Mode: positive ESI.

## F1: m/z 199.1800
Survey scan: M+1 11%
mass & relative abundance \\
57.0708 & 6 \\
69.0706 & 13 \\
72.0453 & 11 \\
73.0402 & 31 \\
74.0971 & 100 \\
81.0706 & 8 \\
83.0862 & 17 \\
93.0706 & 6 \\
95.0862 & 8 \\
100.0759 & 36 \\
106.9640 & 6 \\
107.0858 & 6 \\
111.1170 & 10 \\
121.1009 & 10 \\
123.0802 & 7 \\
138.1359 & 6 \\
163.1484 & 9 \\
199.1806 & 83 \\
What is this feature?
Likely formula C11H22N2O ([M+H]+, ion C11H23N2O+). RT = 12.3 min Energy setting: 30.
Assigned peaks: 57.0708 C4H9+; 69.0706 C5H9+; 72.0453 C3H6NO+; 73.0402 C2H5N2O+; 74.0971 C4H12N+; 81.0706 C6H9+; 83.0862 C6H11+; 93.0706 C7H9+; 95.0862 C7H11+; 100.0759 C5H10NO+ loss of C6H13N; 107.0858 C8H11+ loss of C3H12N2O; 111.1170 C8H15+ loss of C3H8N2O; 121.1009 C9H13+ loss of C2H10N2O; 199.1806 C11H23N2O+ precursor
Chance of each structure for C11H22N2O [M+H]+: 3-cyclohexyl-1,1-diethylurea, CCN(CC)C(=O)NC1CCCCC1: 0.10; something else: 0.90

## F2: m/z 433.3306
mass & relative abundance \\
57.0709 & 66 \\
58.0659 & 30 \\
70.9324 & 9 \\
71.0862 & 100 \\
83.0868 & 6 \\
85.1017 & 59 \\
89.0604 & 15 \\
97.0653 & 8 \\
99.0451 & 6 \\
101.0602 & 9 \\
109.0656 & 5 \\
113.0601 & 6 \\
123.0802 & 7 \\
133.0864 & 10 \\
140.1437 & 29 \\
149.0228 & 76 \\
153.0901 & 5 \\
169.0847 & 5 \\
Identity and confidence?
Composition C27H45O4+; not identified further. RT = 12.4 min Energy setting: 30.
Assigned peaks: 57.0709 C4H9+; 71.0862 C5H11+; 85.1017 C6H13+; 97.0653 C6H9O+; 99.0451 C5H7O2+; 101.0602 C5H9O2+; 109.0656 C7H9O+; 113.0601 C6H9O2+; 123.0802 C8H11O+; 149.0228 C8H5O3+

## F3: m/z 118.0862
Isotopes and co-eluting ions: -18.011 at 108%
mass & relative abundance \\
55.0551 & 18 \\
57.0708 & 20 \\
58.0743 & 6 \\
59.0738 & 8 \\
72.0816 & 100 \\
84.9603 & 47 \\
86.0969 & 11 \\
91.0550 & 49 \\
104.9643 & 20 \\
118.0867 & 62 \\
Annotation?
Composition C5H12NO2+; not identified further. Likely class: Carboxylic acids and derivatives. RT = 12.4 min Energy setting: 30.
Assigned peaks: 55.0551 C4H7+ loss of CH5NO2; 57.0708 C4H9+ loss of CH3NO2; 72.0816 C4H10N+ loss of CH2O2; 118.0867 C5H12NO2+ precursor

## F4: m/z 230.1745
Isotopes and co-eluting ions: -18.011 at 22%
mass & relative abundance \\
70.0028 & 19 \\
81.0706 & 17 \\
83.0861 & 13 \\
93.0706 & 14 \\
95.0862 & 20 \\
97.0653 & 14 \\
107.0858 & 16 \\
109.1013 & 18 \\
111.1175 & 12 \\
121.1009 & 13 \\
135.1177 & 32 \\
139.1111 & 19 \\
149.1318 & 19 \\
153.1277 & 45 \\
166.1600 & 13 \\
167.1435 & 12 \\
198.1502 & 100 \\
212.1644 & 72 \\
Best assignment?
Composition C12H24NO3+; not identified further. RT = 12.4 min Energy setting: 30.
Assigned peaks: 81.0706 C6H9+; 83.0861 C6H11+; 93.0706 C7H9+; 95.0862 C7H11+; 97.0653 C6H9O+; 107.0858 C8H11+; 109.1013 C8H13+; 111.1175 C8H15+; 121.1009 C9H13+; 135.1177 C10H15+ loss of C2H9NO3; 153.1277 C10H17O+ loss of C2H7NO2; 166.1600 C11H20N+ loss of CH2O2 + H2O; 167.1435 C11H19O+ loss of CH5NO2; 198.1502 C11H20NO2+ loss of CH4O; 212.1644 C12H22NO2+ loss of H2O

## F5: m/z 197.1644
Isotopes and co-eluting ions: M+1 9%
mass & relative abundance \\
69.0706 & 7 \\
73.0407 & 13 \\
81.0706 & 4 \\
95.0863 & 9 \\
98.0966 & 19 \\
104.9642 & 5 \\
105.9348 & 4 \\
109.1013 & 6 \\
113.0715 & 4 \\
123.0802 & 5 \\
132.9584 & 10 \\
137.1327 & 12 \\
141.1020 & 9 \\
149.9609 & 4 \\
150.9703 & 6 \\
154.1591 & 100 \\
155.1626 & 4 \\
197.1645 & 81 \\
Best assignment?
Likely formula C11H20N2O ([M+H]+, ion C11H21N2O+). RT = 12.5 min Energy setting: 30.
Assigned peaks: 69.0706 C5H9+; 73.0407 C2H5N2O+; 81.0706 C6H9+; 95.0863 C7H11+; 98.0966 C6H12N+ loss of C5H9NO; 109.1013 C8H13+ loss of C3H8N2O; 113.0715 C5H9N2O+ loss of C6H12; 123.0802 C8H11O+ loss of C3H10N2; 137.1327 C10H17+ loss of CH4N2O; 141.1020 C7H13N2O+ loss of C4H8; 154.1591 C10H20N+ loss of HNCO; 197.1645 C11H21N2O+ precursor

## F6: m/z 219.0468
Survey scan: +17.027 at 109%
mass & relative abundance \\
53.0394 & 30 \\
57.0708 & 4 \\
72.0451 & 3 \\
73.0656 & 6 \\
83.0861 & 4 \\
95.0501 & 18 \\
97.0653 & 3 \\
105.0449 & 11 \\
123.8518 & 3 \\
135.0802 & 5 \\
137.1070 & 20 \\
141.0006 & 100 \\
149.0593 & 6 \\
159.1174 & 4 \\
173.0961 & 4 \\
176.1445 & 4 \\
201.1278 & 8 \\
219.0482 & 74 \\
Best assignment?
Diphenylsulfone, O=S(=O)(c1ccccc1)c1ccccc1; C12H10O2S, [M+H]+. No standard was run. Likely class: Benzene and substituted derivatives. RT = 12.6 min Energy setting: 30.
Assigned peaks: 53.0394 C4H5+; 95.0501 C6H7O+; 141.0006 C6H5O2S+ from *S(=O)(=O)c1ccccc1; 149.0593 C9H9O2+ loss of C3H2S; 219.0482 C12H11O2S+ precursor
Chance of each structure for C12H10O2S [M+H]+: Diphenylsulfone, O=S(=O)(c1ccccc1)c1ccccc1: 0.90; something else: 0.10

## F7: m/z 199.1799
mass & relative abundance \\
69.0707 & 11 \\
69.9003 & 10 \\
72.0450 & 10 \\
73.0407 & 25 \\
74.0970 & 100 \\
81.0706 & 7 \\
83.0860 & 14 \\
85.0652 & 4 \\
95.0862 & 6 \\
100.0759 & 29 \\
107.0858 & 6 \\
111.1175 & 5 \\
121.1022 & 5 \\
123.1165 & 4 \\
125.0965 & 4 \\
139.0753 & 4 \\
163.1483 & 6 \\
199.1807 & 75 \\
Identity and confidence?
Likely formula C11H22N2O ([M+H]+, ion C11H23N2O+). RT = 12.6 min Energy setting: 30.
Assigned peaks: 69.0707 C5H9+; 72.0450 C3H6NO+; 73.0407 C2H5N2O+; 74.0970 C4H12N+; 81.0706 C6H9+; 83.0860 C6H11+; 95.0862 C7H11+; 100.0759 C5H10NO+ loss of C6H13N; 107.0858 C8H11+ loss of C3H12N2O; 111.1175 C8H15+ loss of C3H8N2O; 121.1022 C9H13+ loss of C2H10N2O; 123.1165 C9H15+ loss of C2H8N2O; 125.0965 C8H13O+ loss of C3H10N2; 199.1807 C11H23N2O+ precursor
Chance of each structure for C11H22N2O [M+H]+: 3-cyclohexyl-1,1-diethylurea, CCN(CC)C(=O)NC1CCCCC1: 0.10; something else: 0.90

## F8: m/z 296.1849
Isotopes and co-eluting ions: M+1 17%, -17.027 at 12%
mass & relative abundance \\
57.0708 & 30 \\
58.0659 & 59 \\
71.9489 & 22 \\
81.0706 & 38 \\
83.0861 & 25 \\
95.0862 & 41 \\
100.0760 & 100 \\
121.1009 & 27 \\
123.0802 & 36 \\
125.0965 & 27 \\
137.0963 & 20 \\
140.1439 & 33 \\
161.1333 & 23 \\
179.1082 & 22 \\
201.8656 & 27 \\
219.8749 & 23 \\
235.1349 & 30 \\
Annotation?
Composition C16H26NO4+; not identified further. RT = 12.7 min Energy setting: 30.
Assigned peaks: 57.0708 C4H9+; 81.0706 C6H9+; 83.0861 C6H11+; 95.0862 C7H11+; 121.1009 C9H13+; 123.0802 C8H11O+; 125.0965 C8H13O+; 137.0963 C9H13O+; 161.1333 C12H17+

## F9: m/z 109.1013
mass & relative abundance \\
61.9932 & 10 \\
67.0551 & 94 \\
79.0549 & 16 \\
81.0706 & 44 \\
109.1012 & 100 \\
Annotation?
Composition C8H13+; not identified further. RT = 12.7 min Energy setting: 30.
Assigned peaks: 67.0551 C5H7+ loss of C3H6; 79.0549 C6H7+ loss of C2H6; 81.0706 C6H9+ loss of C2H4; 109.1012 C8H13+ precursor

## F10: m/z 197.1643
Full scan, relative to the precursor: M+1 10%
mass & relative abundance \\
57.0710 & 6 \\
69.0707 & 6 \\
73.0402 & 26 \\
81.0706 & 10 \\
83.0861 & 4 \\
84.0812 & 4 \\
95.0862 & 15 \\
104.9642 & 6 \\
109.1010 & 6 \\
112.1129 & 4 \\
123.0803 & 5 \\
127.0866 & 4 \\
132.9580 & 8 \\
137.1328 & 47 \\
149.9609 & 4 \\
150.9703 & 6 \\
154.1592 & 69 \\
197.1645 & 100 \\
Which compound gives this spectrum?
Composition C11H21N2O+; not identified further. RT = 12.7 min Energy setting: 30.
Assigned peaks: 57.0710 C4H9+; 69.0707 C5H9+; 73.0402 C2H5N2O+; 81.0706 C6H9+; 83.0861 C6H11+; 84.0812 C5H10N+; 95.0862 C7H11+; 109.1010 C8H13+ loss of C3H8N2O; 112.1129 C7H14N+ loss of C4H7NO; 123.0803 C8H11O+ loss of C3H10N2; 127.0866 C6H11N2O+ loss of C5H10; 137.1328 C10H17+ loss of CH4N2O; 154.1592 C10H20N+ loss of HNCO; 197.1645 C11H21N2O+ precursor

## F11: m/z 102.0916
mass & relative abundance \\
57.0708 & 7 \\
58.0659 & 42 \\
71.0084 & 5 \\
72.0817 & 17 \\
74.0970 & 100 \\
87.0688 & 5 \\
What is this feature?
Composition C5H12NO+; not identified further. RT = 12.8 min Energy setting: 30.
Assigned peaks: 57.0708 C4H9+ loss of CH3NO; 58.0659 C3H8N+ loss of C2H4O; 72.0817 C4H10N+ loss of CH2O; 74.0970 C4H12N+ loss of CO

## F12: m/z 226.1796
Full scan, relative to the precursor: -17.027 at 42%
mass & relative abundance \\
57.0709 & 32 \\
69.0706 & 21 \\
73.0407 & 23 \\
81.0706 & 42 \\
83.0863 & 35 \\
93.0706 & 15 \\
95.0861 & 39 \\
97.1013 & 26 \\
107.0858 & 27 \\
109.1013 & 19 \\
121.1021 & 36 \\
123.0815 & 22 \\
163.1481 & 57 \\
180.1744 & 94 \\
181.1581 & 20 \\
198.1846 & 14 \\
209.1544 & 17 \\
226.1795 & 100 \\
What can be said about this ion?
Composition C13H24NO2+; not identified further. Possibly formed in the source. RT = 12.8 min Energy setting: 30.
Assigned peaks: 57.0709 C4H9+; 69.0706 C5H9+; 81.0706 C6H9+; 83.0863 C6H11+; 93.0706 C7H9+; 95.0861 C7H11+; 97.1013 C7H13+; 107.0858 C8H11+; 109.1013 C8H13+; 121.1021 C9H13+; 123.0815 C8H11O+; 163.1481 C12H19+ loss of CH5NO2; 180.1744 C12H22N+ loss of CH2O2; 209.1544 C13H21O2+ loss of NH3; 226.1795 C13H24NO2+ precursor

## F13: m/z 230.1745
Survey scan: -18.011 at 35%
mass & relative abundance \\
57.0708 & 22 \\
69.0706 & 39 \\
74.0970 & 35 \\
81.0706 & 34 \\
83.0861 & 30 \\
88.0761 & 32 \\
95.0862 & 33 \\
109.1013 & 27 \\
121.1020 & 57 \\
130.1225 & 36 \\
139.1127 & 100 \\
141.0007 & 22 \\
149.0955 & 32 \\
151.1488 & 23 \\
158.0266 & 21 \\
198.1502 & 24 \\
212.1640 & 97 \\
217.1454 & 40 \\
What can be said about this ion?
Composition C12H24NO3+; not identified further. RT = 12.8 min Energy setting: 30.
Assigned peaks: 57.0708 C4H9+; 69.0706 C5H9+; 81.0706 C6H9+; 83.0861 C6H11+; 95.0862 C7H11+; 109.1013 C8H13+; 121.1020 C9H13+; 139.1127 C9H15O+ loss of C3H9NO2; 151.1488 C11H19+ loss of CH5NO3; 198.1502 C11H20NO2+ loss of CH4O

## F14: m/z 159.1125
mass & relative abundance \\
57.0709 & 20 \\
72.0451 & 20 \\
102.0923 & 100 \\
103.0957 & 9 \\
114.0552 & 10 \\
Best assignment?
Likely formula C7H14N2O2 ([M+H]+, ion C7H15N2O2+). RT = 12.8 min Energy setting: 30.
Assigned peaks: 57.0709 C4H9+; 72.0451 C3H6NO+ loss of C4H9NO; 102.0923 C5H12NO+ loss of C2H3NO; 114.0552 C5H8NO2+ loss of C2H7N

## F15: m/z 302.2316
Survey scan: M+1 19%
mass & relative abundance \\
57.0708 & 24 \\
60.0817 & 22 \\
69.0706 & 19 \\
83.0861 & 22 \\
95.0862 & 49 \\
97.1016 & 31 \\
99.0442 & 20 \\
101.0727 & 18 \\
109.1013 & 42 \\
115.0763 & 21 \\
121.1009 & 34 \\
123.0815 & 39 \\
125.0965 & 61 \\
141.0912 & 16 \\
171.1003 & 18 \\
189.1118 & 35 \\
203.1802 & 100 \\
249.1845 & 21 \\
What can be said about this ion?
Composition C16H32NO4+; not identified further. RT = 12.8 min Energy setting: 30.
Assigned peaks: 57.0708 C4H9+; 69.0706 C5H9+; 83.0861 C6H11+; 95.0862 C7H11+; 97.1016 C7H13+; 99.0442 C5H7O2+; 109.1013 C8H13+; 115.0763 C6H11O2+; 121.1009 C9H13+; 123.0815 C8H11O+; 125.0965 C8H13O+; 141.0912 C8H13O2+; 189.1118 C9H17O4+; 203.1802 C15H23+ loss of CH9NO4

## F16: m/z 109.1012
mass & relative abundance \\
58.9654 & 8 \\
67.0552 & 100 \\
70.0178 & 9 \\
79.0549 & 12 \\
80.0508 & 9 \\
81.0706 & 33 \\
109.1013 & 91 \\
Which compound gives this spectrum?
Composition C8H13+; not identified further. RT = 13.0 min Energy setting: 30.
Assigned peaks: 67.0552 C5H7+ loss of C3H6; 79.0549 C6H7+ loss of C2H6; 81.0706 C6H9+ loss of C2H4; 109.1013 C8H13+ precursor

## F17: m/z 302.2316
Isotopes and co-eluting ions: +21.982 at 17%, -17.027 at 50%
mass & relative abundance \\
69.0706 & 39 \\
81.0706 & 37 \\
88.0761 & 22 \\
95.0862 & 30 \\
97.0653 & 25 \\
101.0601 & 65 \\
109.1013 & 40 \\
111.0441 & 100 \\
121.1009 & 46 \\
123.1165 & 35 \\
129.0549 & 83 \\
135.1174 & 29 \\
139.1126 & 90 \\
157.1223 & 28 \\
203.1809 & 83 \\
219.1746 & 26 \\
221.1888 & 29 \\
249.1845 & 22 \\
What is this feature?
Composition C16H32NO4+; not identified further. RT = 13.0 min Energy setting: 30.
Assigned peaks: 69.0706 C5H9+; 81.0706 C6H9+; 88.0761 C4H10NO+; 95.0862 C7H11+; 97.0653 C6H9O+; 101.0601 C5H9O2+; 109.1013 C8H13+; 111.0441 C6H7O2+; 121.1009 C9H13+; 123.1165 C9H15+; 129.0549 C6H9O3+; 135.1174 C10H15+; 139.1126 C9H15O+; 157.1223 C9H17O2+; 203.1809 C15H23+ loss of CH9NO4; 219.1746 C15H23O+ loss of CH9NO3

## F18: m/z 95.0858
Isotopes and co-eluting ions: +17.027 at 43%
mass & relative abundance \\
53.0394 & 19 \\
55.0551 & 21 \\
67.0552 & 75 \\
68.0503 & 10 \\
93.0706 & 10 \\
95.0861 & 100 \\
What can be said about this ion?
Composition C7H11+; not identified further. RT = 13.1 min Energy setting: 30.
Assigned peaks: 53.0394 C4H5+ loss of C3H6; 55.0551 C4H7+ loss of C3H4; 67.0552 C5H7+ loss of C2H4; 95.0861 C7H11+ precursor

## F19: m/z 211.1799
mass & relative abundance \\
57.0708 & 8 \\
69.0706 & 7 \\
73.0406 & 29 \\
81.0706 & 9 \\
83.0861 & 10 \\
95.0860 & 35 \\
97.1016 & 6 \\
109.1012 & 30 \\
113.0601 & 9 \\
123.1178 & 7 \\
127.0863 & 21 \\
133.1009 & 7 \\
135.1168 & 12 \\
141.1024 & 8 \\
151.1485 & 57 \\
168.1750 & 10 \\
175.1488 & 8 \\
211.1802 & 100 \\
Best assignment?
Likely formula C12H22N2O ([M+H]+, ion C12H23N2O+). RT = 13.1 min Energy setting: 30.
Assigned peaks: 57.0708 C4H9+; 69.0706 C5H9+; 73.0406 C2H5N2O+; 81.0706 C6H9+; 83.0861 C6H11+; 95.0860 C7H11+; 97.1016 C7H13+; 109.1012 C8H13+; 123.1178 C9H15+ loss of C3H8N2O; 127.0863 C6H11N2O+ loss of C6H12; 133.1009 C10H13+ loss of C2H10N2O; 135.1168 C10H15+ loss of C2H8N2O; 141.1024 C7H13N2O+ loss of C5H10; 151.1485 C11H19+ loss of CH4N2O; 168.1750 C11H22N+ loss of HNCO; 211.1802 C12H23N2O+ precursor

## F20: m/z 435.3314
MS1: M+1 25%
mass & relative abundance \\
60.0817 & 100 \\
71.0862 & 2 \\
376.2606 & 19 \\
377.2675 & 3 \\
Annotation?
Unassigned. RT = 13.2 min Energy setting: 30.

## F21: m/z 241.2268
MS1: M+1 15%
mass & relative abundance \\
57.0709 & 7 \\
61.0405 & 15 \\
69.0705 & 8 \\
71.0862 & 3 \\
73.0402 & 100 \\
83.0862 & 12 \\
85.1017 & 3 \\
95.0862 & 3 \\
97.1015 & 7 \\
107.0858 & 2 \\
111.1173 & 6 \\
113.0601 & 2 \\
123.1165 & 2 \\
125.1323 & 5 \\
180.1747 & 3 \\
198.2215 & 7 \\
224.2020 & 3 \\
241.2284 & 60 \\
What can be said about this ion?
Likely formula C14H28N2O ([M+H]+, ion C14H29N2O+). RT = 13.2 min Energy setting: 30.
Assigned peaks: 57.0709 C4H9+; 69.0705 C5H9+; 73.0402 C2H5N2O+; 83.0862 C6H11+; 97.1015 C7H13+; 111.1173 C8H15+; 125.1323 C9H17+; 198.2215 C13H28N+ loss of HNCO; 241.2284 C14H29N2O+ precursor
Chance of each structure for C14H28N2O [M+H]+: 4-undecylimidazolidin-2-one, CCCCCCCCCCCC1CNC(=O)N1: 0.08; 5,5-dipentyl-1,3-diazinan-2-one, CCCCCC1(CCCCC)CNC(=O)NC1: 0.07; 4,5,6-tri(propan-2-yl)-1,3-diazepan-2-one, CC(C)C1CNC(=O)NC(C(C)C)C1C(C)C: 0.04; CCCCCC1(CCCCC)CCNC(=O)N1 (in silico): 0.03; something else: 0.78

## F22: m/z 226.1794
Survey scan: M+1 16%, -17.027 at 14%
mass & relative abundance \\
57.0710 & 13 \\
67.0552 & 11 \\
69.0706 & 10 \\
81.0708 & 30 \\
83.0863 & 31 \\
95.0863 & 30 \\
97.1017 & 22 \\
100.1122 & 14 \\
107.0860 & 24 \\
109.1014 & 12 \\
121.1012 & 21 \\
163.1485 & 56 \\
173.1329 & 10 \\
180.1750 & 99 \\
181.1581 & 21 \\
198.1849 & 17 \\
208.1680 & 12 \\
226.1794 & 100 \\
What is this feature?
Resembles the [M+H-H2O]+ spectrum of Brassylic acid (O=C(O)CCCCCCCCCCCC(=O)O, m/z 227.1642); the precursor differs by +HN -O. Ion formula C13H24NO2+. Treat the relationship as a lead only. RT = 13.2 min Energy setting: 30.
Assigned peaks: 81.0708 C6H9+; 83.0863 C6H11+; 95.0863 C7H11+; 97.1017 C7H13+; 107.0860 C8H11+; 109.1014 C8H13+; 121.1012 C9H13+; 163.1485 C12H19+ loss of CH5NO2; 173.1329 C13H17+ loss of 2 H2O + NH3; 180.1750 C12H22N+ loss of CH2O2; 226.1794 C13H24NO2+ precursor

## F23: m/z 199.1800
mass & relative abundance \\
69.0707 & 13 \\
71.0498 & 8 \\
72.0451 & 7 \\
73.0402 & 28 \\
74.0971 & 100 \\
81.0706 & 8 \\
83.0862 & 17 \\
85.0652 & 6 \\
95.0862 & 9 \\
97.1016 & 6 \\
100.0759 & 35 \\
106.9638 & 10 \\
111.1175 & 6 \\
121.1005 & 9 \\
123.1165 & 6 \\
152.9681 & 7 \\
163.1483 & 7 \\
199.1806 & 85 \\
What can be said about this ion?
Likely formula C11H22N2O ([M+H]+, ion C11H23N2O+). RT = 13.2 min Energy setting: 30.
Assigned peaks: 69.0707 C5H9+; 71.0498 C4H7O+; 72.0451 C3H6NO+; 73.0402 C2H5N2O+; 74.0971 C4H12N+; 81.0706 C6H9+; 83.0862 C6H11+; 85.0652 C5H9O+; 95.0862 C7H11+; 97.1016 C7H13+; 100.0759 C5H10NO+ loss of C6H13N; 111.1175 C8H15+ loss of C3H8N2O; 123.1165 C9H15+ loss of C2H8N2O; 199.1806 C11H23N2O+ precursor
Chance of each structure for C11H22N2O [M+H]+: 3-cyclohexyl-1,1-diethylurea, CCN(CC)C(=O)NC1CCCCC1: 0.10; something else: 0.90

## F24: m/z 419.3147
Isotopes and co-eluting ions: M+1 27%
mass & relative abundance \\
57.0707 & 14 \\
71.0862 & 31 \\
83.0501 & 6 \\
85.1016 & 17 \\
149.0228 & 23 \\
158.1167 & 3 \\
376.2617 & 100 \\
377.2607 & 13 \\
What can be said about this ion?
Likely formula C26H42O4 ([M+H]+, ion C26H43O4+). Likely class: Benzene and substituted derivatives. RT = 13.3 min Energy setting: 30.
Assigned peaks: 57.0707 C4H9+; 71.0862 C5H11+; 83.0501 C5H7O+; 85.1016 C6H13+; 376.2617 C23H36O4+•
Chance of each structure for C26H42O4 [M+H]+: Diisononyl phthalate, CC(C)CCCCCCOC(=O)c1ccccc1C(=O)OCCCCCCC(C)C: 0.25; Maxacalcitol, C=C1C(=CC=C2CCCC3(C)C2CCC3C(C)OCCC(C)(C)O)CC(O)CC1O: 0.11; Bis(3,5,5-trimethylhexyl) phthalate, CC(CCOC(=O)c1ccccc1C(=O)OCCC(C)CC(C)(C)C)CC(C)(C)C: 0.04; bis(2-ethylheptyl) benzene-1,2-dicarboxylate, CCCCCC(CC)COC(=O)c1ccccc1C(=O)OCC(CC)CCCCC: 0.03; Dinonyl phthalate, CCCCCCCCCOC(=O)c1ccccc1C(=O)OCCCCCCCCC: 0.03; something else: 0.54

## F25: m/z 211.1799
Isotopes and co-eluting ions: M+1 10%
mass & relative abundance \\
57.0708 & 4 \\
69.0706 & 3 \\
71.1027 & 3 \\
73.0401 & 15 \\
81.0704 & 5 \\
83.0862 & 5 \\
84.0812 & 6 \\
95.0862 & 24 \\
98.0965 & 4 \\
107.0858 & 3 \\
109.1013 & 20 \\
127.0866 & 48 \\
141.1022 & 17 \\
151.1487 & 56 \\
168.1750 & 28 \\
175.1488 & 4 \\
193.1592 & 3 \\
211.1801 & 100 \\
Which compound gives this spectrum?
Composition C12H23N2O+; not identified further. RT = 13.3 min Energy setting: 30.
Assigned peaks: 57.0708 C4H9+; 69.0706 C5H9+; 73.0401 C2H5N2O+; 81.0704 C6H9+; 83.0862 C6H11+; 84.0812 C5H10N+; 95.0862 C7H11+; 98.0965 C6H12N+; 107.0858 C8H11+; 109.1013 C8H13+; 127.0866 C6H11N2O+ loss of C6H12; 141.1022 C7H13N2O+ loss of C5H10; 151.1487 C11H19+ loss of CH4N2O; 168.1750 C11H22N+ loss of HNCO; 211.1801 C12H23N2O+ precursor

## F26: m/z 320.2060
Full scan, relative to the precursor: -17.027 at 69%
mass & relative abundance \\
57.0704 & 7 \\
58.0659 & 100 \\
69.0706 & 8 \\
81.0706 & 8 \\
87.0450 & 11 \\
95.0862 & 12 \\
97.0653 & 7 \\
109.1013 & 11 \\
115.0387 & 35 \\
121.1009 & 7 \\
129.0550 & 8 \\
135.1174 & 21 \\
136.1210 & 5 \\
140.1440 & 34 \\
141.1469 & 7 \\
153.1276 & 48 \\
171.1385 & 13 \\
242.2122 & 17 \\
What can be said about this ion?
Composition C15H30NO6+; not identified further. RT = 13.3 min Energy setting: 30.
Assigned peaks: 57.0704 C4H9+; 69.0706 C5H9+; 81.0706 C6H9+; 87.0450 C4H7O2+; 95.0862 C7H11+; 97.0653 C6H9O+; 109.1013 C8H13+; 115.0387 C5H7O3+; 121.1009 C9H13+; 129.0550 C6H9O3+; 135.1174 C10H15+; 153.1276 C10H17O+; 171.1385 C10H19O2+; 242.2122 C14H28NO2+ loss of CH2O4

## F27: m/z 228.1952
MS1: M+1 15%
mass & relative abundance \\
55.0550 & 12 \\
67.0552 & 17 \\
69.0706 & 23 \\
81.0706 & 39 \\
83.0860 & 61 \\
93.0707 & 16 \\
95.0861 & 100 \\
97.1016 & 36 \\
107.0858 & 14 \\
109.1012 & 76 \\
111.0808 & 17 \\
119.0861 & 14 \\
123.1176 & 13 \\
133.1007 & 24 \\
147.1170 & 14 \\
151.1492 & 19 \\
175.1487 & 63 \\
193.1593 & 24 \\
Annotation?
Composition C13H26NO2+; not identified further. Likely class: Fatty Acyls. RT = 13.4 min Energy setting: 30.
Assigned peaks: 55.0550 C4H7+; 67.0552 C5H7+; 69.0706 C5H9+; 81.0706 C6H9+; 83.0860 C6H11+; 93.0707 C7H9+; 95.0861 C7H11+; 97.1016 C7H13+; 107.0858 C8H11+; 109.1012 C8H13+; 111.0808 C7H11O+; 119.0861 C9H11+; 123.1176 C9H15+; 133.1007 C10H13+ loss of C3H13NO2; 147.1170 C11H15+ loss of C2H11NO2; 151.1492 C11H19+ loss of C2H7NO2; 175.1487 C13H19+ loss of 2 H2O + NH3; 193.1593 C13H21O+ loss of H2O + NH3

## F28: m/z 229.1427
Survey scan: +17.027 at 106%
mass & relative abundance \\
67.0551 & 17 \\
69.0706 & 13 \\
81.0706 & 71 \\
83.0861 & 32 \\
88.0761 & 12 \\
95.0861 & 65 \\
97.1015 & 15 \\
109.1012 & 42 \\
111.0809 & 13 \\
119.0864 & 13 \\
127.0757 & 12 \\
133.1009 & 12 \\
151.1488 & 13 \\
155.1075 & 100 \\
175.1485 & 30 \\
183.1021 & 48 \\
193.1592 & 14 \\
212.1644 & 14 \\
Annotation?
Likely formula C12H20O4 ([M+H]+, ion C12H21O4+). RT = 13.4 min Energy setting: 30.
Assigned peaks: 67.0551 C5H7+; 69.0706 C5H9+; 81.0706 C6H9+; 83.0861 C6H11+; 95.0861 C7H11+; 97.1015 C7H13+; 109.1012 C8H13+; 111.0809 C7H11O+; 119.0864 C9H11+; 127.0757 C7H11O2+; 133.1009 C10H13+ loss of C2H8O4; 151.1488 C11H19+ loss of CH2O4; 155.1075 C9H15O2+ loss of C3H6O2; 183.1021 C10H15O3+ loss of C2H6O

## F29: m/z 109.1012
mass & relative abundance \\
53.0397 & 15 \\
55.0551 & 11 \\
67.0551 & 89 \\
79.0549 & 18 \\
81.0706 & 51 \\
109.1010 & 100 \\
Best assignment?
Composition C8H13+; not identified further. RT = 13.4 min Energy setting: 30.
Assigned peaks: 53.0397 C4H5+ loss of C4H8; 55.0551 C4H7+ loss of C4H6; 67.0551 C5H7+ loss of C3H6; 79.0549 C6H7+ loss of C2H6; 81.0706 C6H9+ loss of C2H4; 109.1010 C8H13+ precursor

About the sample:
Organism: Homo sapiens
Mass spectrometer: Agilent 6545 QTOF
Run details: genotype: KDM2B knockdown (shKDM2B); extract: 80% methanol; strain: MDA-MB-231; material: breast cancer cells; chromatography: Reversed phase; Agilent InfityLab Poroshell 120 SB-C18 (100 x 2.1mm, 2.7um)
Data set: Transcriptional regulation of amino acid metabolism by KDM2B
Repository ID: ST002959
